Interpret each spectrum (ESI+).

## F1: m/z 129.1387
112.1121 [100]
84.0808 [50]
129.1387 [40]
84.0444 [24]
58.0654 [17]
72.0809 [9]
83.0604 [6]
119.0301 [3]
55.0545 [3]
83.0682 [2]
Likely formula C7H16N2 ([M+H]+, ion C7H17N2+). (p = 0.89). tR 25 s.
Peaks: 58.0654 C3H8N+ loss of C4H9N; 72.0809 C4H10N+ loss of C3H7N; 84.0808 C5H10N+ loss of C2H7N; 112.1121 C7H14N+ loss of NH3; 129.1387 C7H17N2+ precursor
Chance of each structure for C7H16N2 [M+H]+: 0.28 3-pyrrolidin-1-ylpropan-1-amine, NCCCN1CCCC1; 0.04 3-(butylideneamino)propan-1-amine, CCCC=NCCCN; 0.68 something else

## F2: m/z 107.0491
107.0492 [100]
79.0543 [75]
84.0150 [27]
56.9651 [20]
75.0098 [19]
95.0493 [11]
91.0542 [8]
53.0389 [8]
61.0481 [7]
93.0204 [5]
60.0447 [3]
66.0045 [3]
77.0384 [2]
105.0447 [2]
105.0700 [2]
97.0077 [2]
Composition C7H7O+; not identified further. (p = 1.00). tR 37 s.
Peaks: 53.0389 C4H5+ loss of C3H2O; 79.0543 C6H7+ loss of CO

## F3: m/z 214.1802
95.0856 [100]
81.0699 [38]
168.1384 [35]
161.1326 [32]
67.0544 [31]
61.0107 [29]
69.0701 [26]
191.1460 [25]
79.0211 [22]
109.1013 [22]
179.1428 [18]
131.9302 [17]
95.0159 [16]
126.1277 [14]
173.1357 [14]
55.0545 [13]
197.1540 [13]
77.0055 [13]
Composition C12H24NO2+; not identified further. (p = 0.98). tR 164 s.
Peaks: 55.0545 C4H7+; 67.0544 C5H7+; 69.0701 C5H9+; 81.0699 C6H9+; 95.0856 C7H11+; 109.1013 C8H13+; 126.1277 C8H16N+ loss of C4H8O2; 161.1326 C12H17+ loss of 2 H2O + NH3; 168.1384 C10H18NO+ loss of C2H6O; 179.1428 C12H19O+ loss of H2O + NH3; 197.1540 C12H21O2+ loss of NH3

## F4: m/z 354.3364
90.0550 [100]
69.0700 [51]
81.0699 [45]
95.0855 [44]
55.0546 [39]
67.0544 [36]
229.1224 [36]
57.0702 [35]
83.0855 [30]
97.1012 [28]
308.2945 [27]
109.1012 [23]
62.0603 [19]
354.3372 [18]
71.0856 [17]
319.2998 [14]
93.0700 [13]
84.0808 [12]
Composition C22H44NO2+; not identified further. (p = 1.00). tR 199 s.
Peaks: 55.0546 C4H7+; 57.0702 C4H9+; 62.0603 C2H8NO+; 67.0544 C5H7+; 69.0700 C5H9+; 71.0856 C5H11+; 81.0699 C6H9+; 83.0855 C6H11+; 84.0808 C5H10N+; 90.0550 C3H8NO2+; 93.0700 C7H9+; 95.0855 C7H11+; 97.1012 C7H13+; 109.1012 C8H13+; 308.2945 C20H38NO+ loss of C2H6O; 319.2998 C22H39O+ loss of H2O + NH3; 354.3372 C22H44NO2+ precursor

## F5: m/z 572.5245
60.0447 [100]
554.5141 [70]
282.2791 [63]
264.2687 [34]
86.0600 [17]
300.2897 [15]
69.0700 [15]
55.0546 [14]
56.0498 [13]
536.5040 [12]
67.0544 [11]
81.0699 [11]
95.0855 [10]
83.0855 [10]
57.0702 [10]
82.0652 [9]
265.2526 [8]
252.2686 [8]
Composition C34H70NO5+; not identified further. (p = 1.00). tR 207 s.
Peaks: 55.0546 C4H7+; 56.0498 C3H6N+; 57.0702 C4H9+; 60.0447 C2H6NO+; 67.0544 C5H7+; 69.0700 C5H9+; 81.0699 C6H9+; 82.0652 C5H8N+; 83.0855 C6H11+; 86.0600 C4H8NO+; 95.0855 C7H11+; 252.2686 C17H34N+; 264.2687 C18H34N+; 265.2526 C18H33O+; 282.2791 C18H36NO+; 300.2897 C18H38NO2+; 536.5040 C34H66NO3+ loss of 2 H2O; 554.5141 C34H68NO4+ loss of H2O

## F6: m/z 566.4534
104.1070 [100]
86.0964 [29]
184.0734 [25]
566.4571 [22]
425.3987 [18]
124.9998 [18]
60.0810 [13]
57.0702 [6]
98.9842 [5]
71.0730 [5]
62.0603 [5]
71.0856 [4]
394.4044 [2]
Likely formula C30H64NO6P ([M+H]+, ion C30H65NO6P+). Class: Glycerophospholipids. (p = 0.93). tR 212 s.
Peaks: 57.0702 C4H9+; 60.0810 C3H10N+; 62.0603 C2H8NO+; 86.0964 C5H12N+; 98.9842 H4O4P+; 104.1070 C5H14NO+; 124.9998 C2H6O4P+; 184.0734 C5H15NO4P+; 425.3987 C27H53O3+; 566.4571 C30H65NO6P+ precursor

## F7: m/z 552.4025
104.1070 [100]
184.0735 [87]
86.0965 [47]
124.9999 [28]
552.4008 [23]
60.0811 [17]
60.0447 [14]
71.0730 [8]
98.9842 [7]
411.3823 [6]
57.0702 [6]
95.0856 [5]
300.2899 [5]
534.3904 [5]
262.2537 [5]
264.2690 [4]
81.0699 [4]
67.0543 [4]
Composition C28H59NO7P+; not identified further. (p = 1.00). tR 215 s.
Peaks: 57.0702 C4H9+; 60.0447 C2H6NO+; 60.0811 C3H10N+; 67.0543 C5H7+; 81.0699 C6H9+; 86.0965 C5H12N+; 95.0856 C7H11+; 98.9842 H4O4P+; 104.1070 C5H14NO+; 124.9999 C2H6O4P+; 184.0735 C5H15NO4P+; 262.2537 C18H32N+; 264.2690 C18H34N+; 300.2899 C18H38NO2+; 411.3823 C26H51O3+; 534.3904 C28H57NO6P+ loss of H2O; 552.4008 C28H59NO7P+ precursor

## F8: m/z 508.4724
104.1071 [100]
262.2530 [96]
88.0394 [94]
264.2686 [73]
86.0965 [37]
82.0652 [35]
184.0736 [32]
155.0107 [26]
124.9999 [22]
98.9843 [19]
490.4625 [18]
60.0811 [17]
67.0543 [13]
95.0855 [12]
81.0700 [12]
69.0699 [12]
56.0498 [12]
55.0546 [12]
ceramide; Cer 32:2;O2; C32H61NO3; [M+H]+. tR 220 s.
Peaks: 55.0546 C4H7+; 56.0498 C3H6N+; 67.0543 C5H7+; 69.0699 C5H9+; 81.0700 C6H9+; 82.0652 C5H8N+; 88.0394 C3H6NO2+; 95.0855 C7H11+; 262.2530 C18H32N+; 264.2686 C18H34N+; 490.4625 C32H60NO2+ loss of H2O

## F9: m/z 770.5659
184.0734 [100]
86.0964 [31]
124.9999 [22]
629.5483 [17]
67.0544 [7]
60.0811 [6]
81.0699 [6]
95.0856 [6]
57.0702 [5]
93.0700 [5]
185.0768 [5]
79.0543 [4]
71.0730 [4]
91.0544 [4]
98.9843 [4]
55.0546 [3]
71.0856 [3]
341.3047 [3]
Composition C43H81NO8P+; not identified further. (p = 0.99). tR 252 s.
Peaks: 57.0702 C4H9+; 60.0811 C3H10N+; 67.0544 C5H7+; 79.0543 C6H7+; 81.0699 C6H9+; 86.0964 C5H12N+; 93.0700 C7H9+; 95.0856 C7H11+; 124.9999 C2H6O4P+; 184.0734 C5H15NO4P+; 629.5483 C41H73O4+

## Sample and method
Sample origin: Mus musculus
Mass spectrometer: Q Exactive
Preparation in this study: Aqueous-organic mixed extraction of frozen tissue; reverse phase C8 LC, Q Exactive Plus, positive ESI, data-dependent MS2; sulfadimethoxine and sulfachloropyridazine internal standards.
Time: 89 days post infection
Treatment: Trypanosoma cruzi infection
Health: Chagas disease
Setting: 5 cm from anus
Material: large intestine tissue
Method: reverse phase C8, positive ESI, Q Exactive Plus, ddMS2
Project: Mice GIMap Large-Intestine Positive
MassIVE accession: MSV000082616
